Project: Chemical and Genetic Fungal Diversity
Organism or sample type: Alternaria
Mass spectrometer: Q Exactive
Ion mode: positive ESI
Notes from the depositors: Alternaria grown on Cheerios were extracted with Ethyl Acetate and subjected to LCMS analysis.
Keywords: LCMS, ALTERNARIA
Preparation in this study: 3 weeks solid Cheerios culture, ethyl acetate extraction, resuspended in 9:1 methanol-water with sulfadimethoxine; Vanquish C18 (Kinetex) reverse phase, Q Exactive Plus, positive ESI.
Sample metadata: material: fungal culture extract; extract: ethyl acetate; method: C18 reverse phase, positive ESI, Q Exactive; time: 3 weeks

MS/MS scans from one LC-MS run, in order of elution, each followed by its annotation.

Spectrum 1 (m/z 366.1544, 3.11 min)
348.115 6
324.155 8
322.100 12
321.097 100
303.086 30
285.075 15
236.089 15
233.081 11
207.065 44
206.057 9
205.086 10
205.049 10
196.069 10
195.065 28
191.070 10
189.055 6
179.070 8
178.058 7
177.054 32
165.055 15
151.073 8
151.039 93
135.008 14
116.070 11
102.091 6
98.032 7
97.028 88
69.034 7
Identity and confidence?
C18H24NO7+; most likely C18H20O7 as [M+NH4]+. No structure assigned. Confidence 0.98.
Assigned peaks: 69.034 C4H5O+; 97.028 C5H5O2+; 151.039 C8H7O3+; 165.055 C9H9O3+; 177.054 C10H9O3+ (loss of C8H15NO4); 179.070 C10H11O3+ (loss of C8H13NO4); 189.055 C11H9O3+ (loss of C7H15NO4); 191.070 C11H11O3+ (loss of C7H13NO4); 195.065 C10H11O4+ (loss of C8H13NO3); 205.049 C11H9O4+ (loss of C7H15NO3); 205.086 C12H13O3+ (loss of C6H11NO4); 207.065 C11H11O4+ (loss of C7H13NO3); 233.081 C13H13O4+ (loss of C5H11NO3); 285.075 C16H13O5+ (loss of C2H11NO2); 303.086 C16H15O6+ (loss of C2H9NO); 321.097 C16H17O7+ (loss of C2H7N)

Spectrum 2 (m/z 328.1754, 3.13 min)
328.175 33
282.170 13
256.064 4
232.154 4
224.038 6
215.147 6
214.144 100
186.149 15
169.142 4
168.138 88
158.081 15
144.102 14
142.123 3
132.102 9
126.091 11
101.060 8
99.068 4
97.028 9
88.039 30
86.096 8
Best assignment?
C16H26NO6+; most likely C16H25NO6 as [M+H]+. No structure assigned. Class: Carboxylic acids and derivatives. Confidence 0.96.
Assigned peaks: 86.096 C5H12N+; 88.039 C3H6NO2+; 97.028 C5H5O2+; 101.060 C5H9O2+; 126.091 C7H12NO+; 132.102 C6H14NO2+ (loss of C10H12O4); 144.102 C7H14NO2+ (loss of C9H12O4); 158.081 C7H12NO3+ (loss of C9H14O3); 168.138 C10H18NO+ (loss of C6H8O5); 186.149 C10H20NO2+ (loss of C6H6O4); 214.144 C11H20NO3+ (loss of C5H6O3); 232.154 C11H22NO4+ (loss of C5H4O2); 282.170 C15H24NO4+ (loss of CH2O2); 328.175 C16H26NO6+ precursor

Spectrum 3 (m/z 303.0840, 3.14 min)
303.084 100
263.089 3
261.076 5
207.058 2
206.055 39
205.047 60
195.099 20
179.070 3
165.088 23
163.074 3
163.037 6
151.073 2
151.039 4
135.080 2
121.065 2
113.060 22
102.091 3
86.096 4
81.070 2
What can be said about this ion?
C14H16NaO6+; most likely C14H16O6 as [M+Na]+. No structure assigned. Confidence 0.94.
Assigned peaks: 81.070 C6H9+; 113.060 C6H9O2+ (loss of C8H7NaO4); 151.039 C8H7O3+ (loss of C6H9NaO3); 163.037 C7H8NaO3+ (loss of C7H8O3); 179.070 C10H11O3+ (loss of C4H5NaO3); 205.047 C9H10NaO4+ (loss of C5H6O2); 206.055 C9H11NaO4+•; 261.076 C14H13O5+ (loss of H3NaO); 303.084 C14H16NaO6+ precursor

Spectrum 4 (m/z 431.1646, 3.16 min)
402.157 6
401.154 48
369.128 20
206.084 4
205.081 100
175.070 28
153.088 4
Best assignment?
Not annotated.

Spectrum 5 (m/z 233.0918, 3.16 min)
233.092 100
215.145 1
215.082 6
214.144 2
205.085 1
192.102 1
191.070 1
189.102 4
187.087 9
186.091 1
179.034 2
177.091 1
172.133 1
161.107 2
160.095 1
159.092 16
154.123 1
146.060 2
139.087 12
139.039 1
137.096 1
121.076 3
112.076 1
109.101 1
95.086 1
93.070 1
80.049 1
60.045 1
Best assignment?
C12H13N2O3+; most likely C12H12N2O3 as [M+H]+. No structure assigned. Confidence 0.87.
Assigned peaks: 60.045 C2H6NO+ (loss of C10H7NO2); 80.049 C5H6N+ (loss of C7H7NO3); 112.076 C6H10NO+ (loss of C6H3NO2); 121.076 C7H9N2+ (loss of C5H4O3); 137.096 C9H13O+ (loss of C3N2O2); 139.039 C7H7O3+ (loss of C5H6N2); 146.060 C9H8NO+ (loss of C3H5NO2); 159.092 C10H11N2+ (loss of C2H2O3); 161.107 C10H13N2+ (loss of C2O3); 177.091 C11H13O2+ (loss of CN2O); 187.087 C11H11N2O+ (loss of CH2O2); 189.102 C11H13N2O+ (loss of CO2); 191.070 C11H11O3+ (loss of CH2N2); 215.082 C12H11N2O2+ (loss of H2O); 233.092 C12H13N2O3+ precursor

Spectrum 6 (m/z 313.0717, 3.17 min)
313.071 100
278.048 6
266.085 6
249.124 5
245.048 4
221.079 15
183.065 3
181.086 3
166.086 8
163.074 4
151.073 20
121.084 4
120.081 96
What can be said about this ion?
Not annotated.

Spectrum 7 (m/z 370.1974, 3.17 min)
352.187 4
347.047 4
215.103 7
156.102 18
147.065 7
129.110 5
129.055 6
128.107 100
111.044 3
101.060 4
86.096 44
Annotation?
C17H28N3O6+; most likely C17H27N3O6 as [M+H]+. No structure assigned. Class: Carboxylic acids and derivatives. Confidence 0.86.
Assigned peaks: 86.096 C5H12N+; 128.107 C7H14NO+; 129.055 C6H9O3+; 147.065 C6H11O4+; 156.102 C8H14NO2+; 215.103 C9H15N2O4+ (loss of C8H13NO2)

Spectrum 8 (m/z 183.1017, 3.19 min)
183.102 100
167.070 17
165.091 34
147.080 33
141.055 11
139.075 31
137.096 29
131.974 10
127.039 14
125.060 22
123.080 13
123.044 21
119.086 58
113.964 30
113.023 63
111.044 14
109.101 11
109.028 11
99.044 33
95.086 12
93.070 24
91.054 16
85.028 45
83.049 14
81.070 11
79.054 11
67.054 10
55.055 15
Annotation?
The ion is C10H15O3+. Confidence 1.00.
Assigned peaks: 55.055 C4H7+ (loss of C6H8O3); 67.054 C5H7+ (loss of C5H8O3); 79.054 C6H7+ (loss of C4H8O3); 81.070 C6H9+ (loss of C4H6O3); 83.049 C5H7O+ (loss of C5H8O2); 85.028 C4H5O2+ (loss of C6H10O); 91.054 C7H7+ (loss of C3H8O3); 93.070 C7H9+ (loss of C3H6O3); 95.086 C7H11+ (loss of C3H4O3); 99.044 C5H7O2+ (loss of C5H8O); 109.028 C6H5O2+ (loss of C4H10O); 109.101 C8H13+ (loss of C2H2O3); 111.044 C6H7O2+ (loss of C4H8O); 113.023 C5H5O3+ (loss of C5H10); 119.086 C9H11+ (loss of CH2O2 + H2O); 123.044 C7H7O2+ (loss of C3H8O); 123.080 C8H11O+ (loss of C2H4O2); 125.060 C7H9O2+ (loss of C3H6O); 127.039 C6H7O3+ (loss of C4H8); 137.096 C9H13O+ (loss of CH2O2); 139.075 C8H11O2+ (loss of C2H4O); 141.055 C7H9O3+ (loss of C3H6); 147.080 C10H11O+ (loss of 2 H2O); 165.091 C10H13O2+ (loss of H2O); 167.070 C9H11O3+ (loss of CH4); 183.102 C10H15O3+ precursor

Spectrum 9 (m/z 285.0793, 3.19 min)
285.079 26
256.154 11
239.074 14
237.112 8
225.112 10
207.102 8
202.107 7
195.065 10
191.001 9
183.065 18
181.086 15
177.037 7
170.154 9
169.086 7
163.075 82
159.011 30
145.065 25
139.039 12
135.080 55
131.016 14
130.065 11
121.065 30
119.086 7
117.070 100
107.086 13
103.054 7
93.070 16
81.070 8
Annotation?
The ion is C13H17O5S+. Confidence 0.93.
Assigned peaks: 81.070 C6H9+; 93.070 C7H9+ (loss of C6H8O5S); 103.054 C8H7+ (loss of C5H10O5S); 107.086 C8H11+ (loss of C5H6O5S); 117.070 C9H9+ (loss of C4H8O5S); 119.086 C9H11+ (loss of C4H6O5S); 121.065 C8H9O+ (loss of C5H8O4S); 131.016 C5H7O2S+ (loss of C8H10O3); 135.080 C9H11O+ (loss of C4H6O4S); 139.039 C7H7O3+ (loss of C6H10O2S); 145.065 C10H9O+ (loss of C3H8O4S); 159.011 C6H7O3S+ (loss of C7H10O2); 163.075 C10H11O2+ (loss of C3H6O3S); 169.086 C9H13O3+ (loss of C4H4O2S); 177.037 C10H9OS+ (loss of C3H8O4); 181.086 C10H13O3+ (loss of C3H4O2S); 183.065 C9H11O4+ (loss of C4H6OS); 191.001 C6H7O5S+ (loss of C7H10); 195.065 C10H11O4+ (loss of C3H6OS); 207.102 C12H15O3+ (loss of CH2O2S); 225.112 C12H17O4+ (loss of COS); 237.112 C13H17O4+ (loss of OS); 239.074 C12H15O3S+ (loss of CH2O2); 285.079 C13H17O5S+ precursor

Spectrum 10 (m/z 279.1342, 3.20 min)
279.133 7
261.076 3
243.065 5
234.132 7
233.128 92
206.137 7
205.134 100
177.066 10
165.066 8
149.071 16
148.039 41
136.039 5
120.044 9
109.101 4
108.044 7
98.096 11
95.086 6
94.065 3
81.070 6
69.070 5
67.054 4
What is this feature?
Best ion formula, uncertain: C14H19N2O4+. Confidence 0.69.
Assigned peaks: 67.054 C5H7+; 69.070 C5H9+; 81.070 C6H9+ (loss of C8H10N2O4); 95.086 C7H11+ (loss of C7H8N2O4); 98.096 C6H12N+ (loss of C8H7NO4); 108.044 C6H6NO+ (loss of C8H13NO3); 120.044 C7H6NO+ (loss of C7H13NO3); 136.039 C7H6NO2+ (loss of C7H13NO2); 148.039 C8H6NO2+ (loss of C6H13NO2); 149.071 C8H9N2O+ (loss of C6H10O3); 165.066 C8H9N2O2+ (loss of C6H10O2); 177.066 C9H9N2O2+ (loss of C5H10O2); 205.134 C12H17N2O+ (loss of C2H2O3); 233.128 C13H17N2O2+ (loss of CH2O2); 279.133 C14H19N2O4+ precursor

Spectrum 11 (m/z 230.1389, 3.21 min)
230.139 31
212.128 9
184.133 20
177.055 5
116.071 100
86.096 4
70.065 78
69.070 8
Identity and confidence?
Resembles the [M+H]+ spectrum of 3-hydroxydecanoyl proline (CCCCCCCC(O)CC(=O)N1CCCC1C(=O)O, m/z 286.2013); the precursor differs by -C4H8. 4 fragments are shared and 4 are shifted. Ion C11H20NO4+, neutral C11H19NO4. Probably C4H8 fewer (shorter chain); the site is not known. The scaffold is a hypothesis.
Assigned peaks: 69.070 C5H9+ (loss of C6H11NO4); 70.065 C4H8N+ (loss of C7H12O4); 116.071 C5H10NO2+ (loss of C6H10O2); 184.133 C10H18NO2+ (loss of CH2O2); 212.128 C11H18NO3+ (loss of H2O); 230.139 C11H20NO4+ precursor

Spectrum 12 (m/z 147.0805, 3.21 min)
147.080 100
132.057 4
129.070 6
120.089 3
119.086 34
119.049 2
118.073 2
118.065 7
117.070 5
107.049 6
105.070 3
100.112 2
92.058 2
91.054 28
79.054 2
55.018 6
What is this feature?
The ion is C10H11O+. Confidence 1.00.
Assigned peaks: 55.018 C3H3O+ (loss of C7H8); 79.054 C6H7+ (loss of C4H4O); 91.054 C7H7+ (loss of C3H4O); 105.070 C8H9+ (loss of C2H2O); 107.049 C7H7O+ (loss of C3H4); 117.070 C9H9+ (loss of CH2O); 119.049 C8H7O+ (loss of C2H4); 119.086 C9H11+ (loss of CO); 129.070 C10H9+ (loss of H2O); 132.057 C9H8O+•; 147.080 C10H11O+ precursor
